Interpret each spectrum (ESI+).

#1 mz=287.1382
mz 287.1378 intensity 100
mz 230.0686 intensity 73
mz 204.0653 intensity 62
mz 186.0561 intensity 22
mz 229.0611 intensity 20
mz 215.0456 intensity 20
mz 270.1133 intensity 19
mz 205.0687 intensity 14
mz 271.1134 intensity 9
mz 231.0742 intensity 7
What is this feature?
Ion C16H19N2O3+, likely [M+H]+ of C16H18N2O3; structure open. Confidence 0.88. Observed at 3.5 min.
Peak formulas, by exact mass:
186.0561 C11H8NO2+ (C5H11NO lost)
204.0653 C11H10NO3+ (C5H9N lost)
215.0456 C11H7N2O3+ (C5H12 lost)
229.0611 C12H9N2O3+ (C4H10 lost)
230.0686 C12H10N2O3+•
270.1133 C16H16NO3+ (NH3 lost)
287.1378 C16H19N2O3+ (precursor)
Structure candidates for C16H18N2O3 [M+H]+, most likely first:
Quinolactacin C, CCC(C)C1(O)NC(=O)c2c1n(C)c1ccccc1c2=O, p=0.08
Quinolactacin D1/D2, CC(C)CC1(O)NC(=O)c2c1n(C)c1ccccc1c2=O, p=0.05
none of these, p=0.87

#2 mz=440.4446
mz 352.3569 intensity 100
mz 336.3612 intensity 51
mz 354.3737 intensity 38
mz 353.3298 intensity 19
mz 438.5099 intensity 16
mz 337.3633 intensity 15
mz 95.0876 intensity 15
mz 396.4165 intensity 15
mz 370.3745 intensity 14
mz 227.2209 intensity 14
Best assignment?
Ion formula C28H58NO2+; adduct and structure open. Confidence 0.92. Observed at 10.1 min.
Peak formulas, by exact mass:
336.3612 C23H46N+ (C5H12O2 lost)
352.3569 C23H46NO+ (C5H12O lost)
354.3737 C23H48NO+ (C5H10O lost)

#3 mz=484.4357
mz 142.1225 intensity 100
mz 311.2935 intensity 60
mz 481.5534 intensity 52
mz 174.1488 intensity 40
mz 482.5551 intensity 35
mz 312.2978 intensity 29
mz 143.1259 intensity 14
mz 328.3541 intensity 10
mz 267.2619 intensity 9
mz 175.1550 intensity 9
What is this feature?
Ion formula C29H58NO4+; adduct and structure open. Likely class: Fatty Acyls. Confidence 0.94. Observed at 9.2 min.
Peak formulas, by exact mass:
142.1225 C8H16NO+
174.1488 C9H20NO2+
311.2935 C20H39O2+ (C9H19NO2 lost)

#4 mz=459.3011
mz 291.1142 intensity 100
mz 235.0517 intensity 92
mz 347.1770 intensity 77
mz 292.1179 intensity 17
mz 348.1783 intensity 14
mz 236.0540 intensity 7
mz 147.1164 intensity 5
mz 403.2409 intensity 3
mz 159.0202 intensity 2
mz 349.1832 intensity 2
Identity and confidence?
Ion C28H44O3P+, likely [M+H]+ of C28H43O3P; structure open. Likely class: Benzene and substituted derivatives. Confidence 0.91. Observed at 8.5 min.
Peak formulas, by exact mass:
147.1164 C11H15+
235.0517 C12H12O3P+
291.1142 C16H20O3P+ (C12H24 lost)
347.1770 C20H28O3P+ (C8H16 lost)
Structure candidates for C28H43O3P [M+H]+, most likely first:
bis(2,4-ditert-butylphenyl) hydrogen phosphite, CC(C)(C)c1ccc(OP(O)Oc2ccc(C(C)(C)C)cc2C(C)(C)C)c(C(C)(C)C)c1, p=0.49
bis(3,5-ditert-butylphenyl) hydrogen phosphite, CC(C)(C)c1cc(OP(O)Oc2cc(C(C)(C)C)cc(C(C)(C)C)c2)cc(C(C)(C)C)c1, p=0.03
bis(3,4-ditert-butylphenyl) hydrogen phosphite, CC(C)(C)c1ccc(OP(O)Oc2ccc(C(C)(C)C)c(C(C)(C)C)c2)cc1C(C)(C)C, p=0.03
none of these, p=0.45

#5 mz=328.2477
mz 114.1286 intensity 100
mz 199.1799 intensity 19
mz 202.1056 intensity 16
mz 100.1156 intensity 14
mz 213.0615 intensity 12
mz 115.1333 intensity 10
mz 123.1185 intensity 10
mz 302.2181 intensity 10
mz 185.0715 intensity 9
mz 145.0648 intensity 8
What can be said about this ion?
Ion formula C18H34NO4+; adduct and structure open. Confidence 0.96. Observed at 3.3 min.
Peak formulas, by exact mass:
114.1286 C7H16N+
145.0648 C10H9O+ (C8H25NO3 lost)

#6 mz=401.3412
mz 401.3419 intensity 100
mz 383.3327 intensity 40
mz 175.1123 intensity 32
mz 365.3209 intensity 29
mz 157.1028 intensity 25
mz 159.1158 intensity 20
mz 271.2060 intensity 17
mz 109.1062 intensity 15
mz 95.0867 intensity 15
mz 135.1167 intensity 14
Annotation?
Ion formula C27H45O2+; adduct and structure open. Likely class: Steroids and steroid derivatives. Confidence 1.00. Observed at 8.2 min.
Peak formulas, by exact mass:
95.0867 C7H11+
135.1167 C10H15+
175.1123 C12H15O+
271.2060 C19H27O+ (C8H18O lost)
365.3209 C27H41+ (2 H2O lost)
383.3327 C27H43O+ (H2O lost)
401.3419 C27H45O2+ (precursor)
Structure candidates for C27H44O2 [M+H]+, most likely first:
7-Oxocholesterol, CC(C)CCCC(C)C1CCC2C3C(=O)C=C4CC(O)CCC4(C)C3CCC12C, p=0.25
alfacalcidol, C=C1C(=CC=C2CCCC3(C)C2CCC3C(C)CCCC(C)C)CC(O)CC1O, p=0.23
cholesta-5,7-dien-3beta,24S-diol, CC(C)C(O)CCC(C)C1CCC2C3=CC=C4CC(O)CCC4(C)C3CCC21C, p=0.08
CC(C)CCCC(C)C1CCC2C3CC=C4CC(O)CC(=O)C4(C)C3CCC12C, p=0.07
none of these, p=0.37

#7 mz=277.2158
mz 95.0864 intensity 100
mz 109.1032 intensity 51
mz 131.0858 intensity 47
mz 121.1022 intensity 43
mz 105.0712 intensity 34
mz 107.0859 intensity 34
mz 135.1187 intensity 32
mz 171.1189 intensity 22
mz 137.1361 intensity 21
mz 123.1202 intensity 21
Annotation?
Ion formula C18H29O2+; adduct and structure open. Confidence 1.00. Observed at 6.1 min.
Peak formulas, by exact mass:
95.0864 C7H11+ (C11H18O2 lost)
107.0859 C8H11+ (C10H18O2 lost)
121.1022 C9H13+ (C9H16O2 lost)
131.0858 C10H11+ (C8H18O2 lost)

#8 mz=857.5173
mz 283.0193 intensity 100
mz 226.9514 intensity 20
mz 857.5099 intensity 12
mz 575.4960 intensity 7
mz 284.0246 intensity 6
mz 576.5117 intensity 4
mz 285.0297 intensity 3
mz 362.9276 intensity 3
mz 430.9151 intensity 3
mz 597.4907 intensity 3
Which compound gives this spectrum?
Ion C43H79NaO13P+, likely [M+Na]+ of C43H79O13P; structure open. Likely class: Glycerophospholipids. Confidence 0.94. Observed at 12.2 min.
Peak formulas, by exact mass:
283.0193 C6H13NaO9P+
857.5099 C43H79NaO13P+ (precursor)

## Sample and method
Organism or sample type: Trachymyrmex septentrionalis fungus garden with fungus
Instrument: maXis
Study design: Fungus gardens of the ant Trachymyrmex septentrionalis colonized with the fungal strain JKS1884 were deconstructed into many sub-samples and extracted for metabolomics. The design maps chemistry across fungus garden pieces, with ants, blanks and standards as controls.
Method: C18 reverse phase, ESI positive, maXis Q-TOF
Material: fungus garden
Extract: dichloromethane-methanol 2:1
Strain: JKS1884
Dataset: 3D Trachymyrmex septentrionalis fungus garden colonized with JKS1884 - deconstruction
